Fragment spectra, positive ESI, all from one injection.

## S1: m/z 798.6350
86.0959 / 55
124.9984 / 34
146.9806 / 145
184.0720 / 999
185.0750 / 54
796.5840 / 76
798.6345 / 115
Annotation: Fragment formulas: 184.0720 C5H15NO4P+, 86.0959 C5H12N+. Likely formula C46H88NO7P ([M+H]+, ion C46H89NO7P+). Likely class: Glycerophospholipids. Eluted at 21.7 min.

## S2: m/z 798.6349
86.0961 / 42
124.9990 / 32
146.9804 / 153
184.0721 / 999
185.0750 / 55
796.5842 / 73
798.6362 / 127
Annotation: Fragments: 184.0721 C5H15NO4P+, 86.0961 C5H12N+. Likely formula C46H88NO7P ([M+H]+, ion C46H89NO7P+). Eluted at 21.7 min.

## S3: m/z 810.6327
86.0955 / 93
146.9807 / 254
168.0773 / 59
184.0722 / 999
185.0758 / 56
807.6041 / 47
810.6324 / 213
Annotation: Peaks explained: 184.0722 C5H15NO4P+, 168.0773 C5H15NO3P+, 86.0955 C5H12N+. The ion is C47H89NO7P+. Likely class: Glycerophospholipids. Eluted at 21.7 min.

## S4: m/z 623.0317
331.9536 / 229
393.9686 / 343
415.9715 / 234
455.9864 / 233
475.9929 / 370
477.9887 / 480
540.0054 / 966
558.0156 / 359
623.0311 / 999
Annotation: No confident match or formula. Eluted at 23.2 min.

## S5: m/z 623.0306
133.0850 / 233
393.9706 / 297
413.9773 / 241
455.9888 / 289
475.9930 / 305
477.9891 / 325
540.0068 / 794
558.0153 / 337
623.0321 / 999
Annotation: Unassigned. Eluted at 24.0 min.

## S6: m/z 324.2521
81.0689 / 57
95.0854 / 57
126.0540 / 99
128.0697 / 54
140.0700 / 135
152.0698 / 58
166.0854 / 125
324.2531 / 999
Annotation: Assigned ions: 166.0854 C9H12NO2+, 152.0698 C8H10NO2+, 140.0700 C7H10NO2+, 126.0540 C6H8NO2+, 95.0854 C7H11+, 81.0689 C6H9+. Likely formula C19H33NO3 ([M+H]+, ion C19H34NO3+). Eluted at 24.3 min.
Candidates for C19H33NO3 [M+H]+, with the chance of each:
- melophlin B, CCCCCCCCC(C)CCC(O)=C1C(=O)C(C)N(C)C1=O, p=0.05
- CC(C)CCCCCCCCCCC(O)=C1C(=O)CN(C)C1=O, p=0.05
- Melophlin C, CCCCCCCC(C)CCCC(O)=C1C(=O)C(C)N(C)C1=O, p=0.04
- other, p=0.86

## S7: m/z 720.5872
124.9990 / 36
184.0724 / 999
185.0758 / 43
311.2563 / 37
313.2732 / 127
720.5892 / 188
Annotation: Fragment formulas: 313.2732 C19H37O3+, 184.0724 C5H15NO4P+. Level 3: PC O-32:0 | C40H82NO7P | [M+H]+. Eluted at 24.4 min.

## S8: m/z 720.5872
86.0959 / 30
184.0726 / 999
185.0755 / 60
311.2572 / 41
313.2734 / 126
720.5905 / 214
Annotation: Peaks explained: 313.2734 C19H37O3+, 311.2572 C19H35O3+, 184.0726 C5H15NO4P+. ether phosphatidylcholine; PC O-32:0; C40H82NO7P; [M+H]+. Eluted at 24.4 min.

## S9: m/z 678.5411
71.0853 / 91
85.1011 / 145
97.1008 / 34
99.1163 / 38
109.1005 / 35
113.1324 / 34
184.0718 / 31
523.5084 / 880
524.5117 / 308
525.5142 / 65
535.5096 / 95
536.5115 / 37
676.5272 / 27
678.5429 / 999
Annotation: Assigned ions: 523.5084 C34H67O3+, 109.1005 C8H13+, 97.1008 C7H13+. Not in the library, but it fragments like PC 30:0 offset by -27.9949 = -CO. Likely C37H76NO7P, observed as [M+H]+. The formula is firmer than the structure. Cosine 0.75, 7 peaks. Eluted at 24.6 min.

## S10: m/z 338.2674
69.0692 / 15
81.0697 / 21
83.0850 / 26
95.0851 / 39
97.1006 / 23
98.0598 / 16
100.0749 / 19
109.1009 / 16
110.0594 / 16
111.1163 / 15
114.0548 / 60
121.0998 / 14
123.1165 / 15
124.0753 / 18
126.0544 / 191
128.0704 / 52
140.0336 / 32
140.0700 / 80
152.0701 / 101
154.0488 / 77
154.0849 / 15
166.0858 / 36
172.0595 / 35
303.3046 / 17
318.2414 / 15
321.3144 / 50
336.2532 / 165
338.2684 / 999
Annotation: Peaks explained: 152.0701 C8H10NO2+, 140.0700 C7H10NO2+, 126.0544 C6H8NO2+. Level 3: C20H35NO3 | [M+H]+ | CCCCCCCCCCCCCC(=O)c1c(O)c(C)n(C)c1O or isomer The spectrum does not place double bonds or branches. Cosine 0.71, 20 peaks. Eluted at 24.6 min.

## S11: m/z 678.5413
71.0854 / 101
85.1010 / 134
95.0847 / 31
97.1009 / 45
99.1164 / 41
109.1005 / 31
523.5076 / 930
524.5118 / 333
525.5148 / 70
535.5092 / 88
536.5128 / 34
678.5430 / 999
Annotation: Fragment formulas: 523.5076 C34H67O3+, 97.1009 C7H13+. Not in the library, but it fragments like PC 30:0 offset by -27.9949 = -CO. Formula C37H76NO7P, [M+H]+. The link is tentative. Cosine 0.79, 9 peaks. Eluted at 24.6 min.

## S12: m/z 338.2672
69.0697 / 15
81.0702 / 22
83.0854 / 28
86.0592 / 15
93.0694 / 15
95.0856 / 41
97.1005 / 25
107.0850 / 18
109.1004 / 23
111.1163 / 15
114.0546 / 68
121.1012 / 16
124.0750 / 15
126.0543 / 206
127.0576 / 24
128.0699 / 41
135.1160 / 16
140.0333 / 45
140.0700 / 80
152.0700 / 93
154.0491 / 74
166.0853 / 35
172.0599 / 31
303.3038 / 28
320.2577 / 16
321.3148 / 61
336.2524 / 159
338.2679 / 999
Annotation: C20H35NO3, [M+H]+: CCCCCCCCCCCCCC(=O)c1c(O)c(C)n(C)c1O or an isomer (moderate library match). Branching and double-bond position are not determined by this spectrum. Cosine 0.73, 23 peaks. Eluted at 24.6 min.

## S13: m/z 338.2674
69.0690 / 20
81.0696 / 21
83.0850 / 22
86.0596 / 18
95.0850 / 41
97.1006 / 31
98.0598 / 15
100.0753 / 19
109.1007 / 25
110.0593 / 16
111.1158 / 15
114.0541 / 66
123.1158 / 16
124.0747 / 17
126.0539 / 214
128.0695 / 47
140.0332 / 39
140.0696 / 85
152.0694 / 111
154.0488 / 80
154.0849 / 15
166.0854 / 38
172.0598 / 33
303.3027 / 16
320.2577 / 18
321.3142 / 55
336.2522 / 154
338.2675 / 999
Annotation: Peaks explained: 154.0488 C7H8NO3+, 152.0694 C8H10NO2+, 140.0696 C7H10NO2+, 126.0539 C6H8NO2+. Level 3: C20H35NO3 | [M+H]+ | CCCCCCCCCCCCCC(=O)c1c(O)c(C)n(C)c1O or isomer Chain isomers are possible. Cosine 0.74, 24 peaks. Eluted at 24.6 min.

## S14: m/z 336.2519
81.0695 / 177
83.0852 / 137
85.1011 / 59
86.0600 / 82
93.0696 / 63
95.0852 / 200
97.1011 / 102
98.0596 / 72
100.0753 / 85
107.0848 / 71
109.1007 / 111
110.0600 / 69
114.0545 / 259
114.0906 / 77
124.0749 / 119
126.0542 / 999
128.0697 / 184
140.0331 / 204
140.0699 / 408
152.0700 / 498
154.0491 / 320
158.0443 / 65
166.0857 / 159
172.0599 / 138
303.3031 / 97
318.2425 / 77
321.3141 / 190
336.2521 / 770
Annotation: Main product ions: 152.0700 C8H10NO2+, 140.0699 C7H10NO2+, 126.0542 C6H8NO2+. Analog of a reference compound (CCCCCCCCCCCCCCCC(=O)c1c(O)c(C)n(C)c1O); mass difference -30.0470, -C2H6. So [M+H]+ of C20H33NO3. The link is tentative. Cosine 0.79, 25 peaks. Eluted at 24.6 min.

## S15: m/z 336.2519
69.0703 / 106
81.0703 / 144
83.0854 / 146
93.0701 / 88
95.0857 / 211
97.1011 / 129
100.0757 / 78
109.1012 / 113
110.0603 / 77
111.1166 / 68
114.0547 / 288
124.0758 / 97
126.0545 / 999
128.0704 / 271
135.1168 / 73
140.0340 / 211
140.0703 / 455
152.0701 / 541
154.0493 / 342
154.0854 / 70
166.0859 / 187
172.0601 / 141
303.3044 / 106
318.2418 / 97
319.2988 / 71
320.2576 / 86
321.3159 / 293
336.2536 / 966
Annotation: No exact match. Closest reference: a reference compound, CCCCCCCCCCCCCCCC(=O)c1c(O)c(C)n(C)c1O ([M+H]+ 366.3003), shifted by -30.0470 (-C2H6). Formula C20H33NO3, [M+H]+. The formula is firmer than the structure. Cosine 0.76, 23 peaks. Eluted at 24.7 min.

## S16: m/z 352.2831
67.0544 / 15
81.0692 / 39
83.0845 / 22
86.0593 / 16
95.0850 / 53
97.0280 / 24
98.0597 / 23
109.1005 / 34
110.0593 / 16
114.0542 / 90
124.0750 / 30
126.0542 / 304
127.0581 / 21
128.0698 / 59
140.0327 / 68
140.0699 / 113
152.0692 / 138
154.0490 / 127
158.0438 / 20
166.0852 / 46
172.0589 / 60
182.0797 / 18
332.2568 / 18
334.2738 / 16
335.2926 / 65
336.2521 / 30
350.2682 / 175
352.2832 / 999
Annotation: Assigned ions: 152.0692 C8H10NO2+, 140.0699 C7H10NO2+, 128.0698 C6H10NO2+, 126.0542 C6H8NO2+, 114.0542 C5H8NO2+, 95.0850 C7H11+. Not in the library, but it fragments like a known compound (CCCCCCCCCCCCCCCC(=O)c1c(O)c(C)n(C)c1O) offset by -14.0157 = -CH2. So [M+H]+ of C21H37NO3. The formula is firmer than the structure. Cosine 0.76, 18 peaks. Eluted at 24.7 min.

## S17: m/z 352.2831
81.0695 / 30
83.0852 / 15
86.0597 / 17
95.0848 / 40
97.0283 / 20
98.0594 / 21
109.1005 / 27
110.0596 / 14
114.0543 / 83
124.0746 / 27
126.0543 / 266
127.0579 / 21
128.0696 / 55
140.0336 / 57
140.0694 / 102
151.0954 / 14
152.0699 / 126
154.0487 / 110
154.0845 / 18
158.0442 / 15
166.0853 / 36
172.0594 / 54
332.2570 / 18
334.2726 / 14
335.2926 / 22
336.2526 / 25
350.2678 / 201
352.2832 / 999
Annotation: Main product ions: 152.0699 C8H10NO2+, 140.0694 C7H10NO2+, 126.0543 C6H8NO2+. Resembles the [M+H]+ spectrum of a known compound (CCCCCCCCCCCCCCCC(=O)c1c(O)c(C)n(C)c1O, m/z 366.3003); the precursor differs by -CH2. Ion C21H38NO3+, neutral C21H37NO3. Treat the relationship as a lead only. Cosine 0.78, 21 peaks. Eluted at 24.8 min.

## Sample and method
Source: Melophlus (sponge)
Preparation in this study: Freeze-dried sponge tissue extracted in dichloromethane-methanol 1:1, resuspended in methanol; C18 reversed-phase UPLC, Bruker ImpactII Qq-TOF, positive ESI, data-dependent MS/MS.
This injection: method: C18 reversed phase, positive ESI, Bruker ImpactII Qq-TOF; material: frozen sponge tissue; setting: Guam; extract: dichloromethane-methanol (1:1)
Study: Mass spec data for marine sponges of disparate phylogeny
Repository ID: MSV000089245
